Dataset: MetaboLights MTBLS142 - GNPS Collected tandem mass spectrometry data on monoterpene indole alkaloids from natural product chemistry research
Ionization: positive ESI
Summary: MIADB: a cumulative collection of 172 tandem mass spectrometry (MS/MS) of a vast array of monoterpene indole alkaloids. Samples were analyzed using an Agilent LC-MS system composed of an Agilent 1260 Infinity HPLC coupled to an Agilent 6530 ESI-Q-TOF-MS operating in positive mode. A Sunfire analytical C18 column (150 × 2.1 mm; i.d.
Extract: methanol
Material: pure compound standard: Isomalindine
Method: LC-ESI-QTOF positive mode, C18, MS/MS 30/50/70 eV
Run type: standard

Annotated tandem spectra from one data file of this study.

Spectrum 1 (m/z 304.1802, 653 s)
103.0560 / 16 | 117.0620 / 19 | 118.0670 / 8 | 128.0542 / 9 | 130.0663 / 100 = C9H8N+ indolylmethyl (quinolinium) | 131.0730 / 22 | 132.0820 / 9 = C9H10N+ | 143.0751 / 26 | 144.0822 / 65 | 145.0857 / 8 | 154.0674 / 11 | 169.0794 / 11 | 170.0856 / 8 | 183.0942 / 12 | 185.1103 / 29 | 218.0952 / 9 = C16H12N+ loss of C4H10N2 | 231.0954 / 44 | 232.1006 / 14 | 243.0961 / 8 | 244.1035 / 8 | 245.1098 / 93 | 246.1161 / 32
ID: [M]+ of Malindine (C20H22N3); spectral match. CC1c2cnccc2CC2c3[nH]c4ccccc4c3CC[N+]12C

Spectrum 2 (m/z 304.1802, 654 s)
118.0661 / 3 = C8H8N+ | 130.0670 / 28 | 131.0736 / 12 | 132.0820 / 7 = C9H10N+ | 144.0831 / 19 | 145.0869 / 4 | 158.0888 / 5 | 159.0935 / 5 | 183.0945 / 7 | 185.1090 / 100 | 185.2283 / 7 | 186.1131 / 14 | 231.0951 / 9 | 232.1022 / 5 | 245.1103 / 11 | 246.1184 / 28 | 247.1225 / 7 | 259.1249 / 4 = C18H15N2+ loss of C2H7N | 261.1409 / 33 = C18H17N2+ loss of C2H5N | 262.1458 / 8 | 273.1417 / 5 | 304.1844 / 4
ID: [M]+, C20H22N3, c12ccccc1[nH]c1c2CC[N+]2(C)C(C)c3cnccc3CC12, Malindine [level 2]
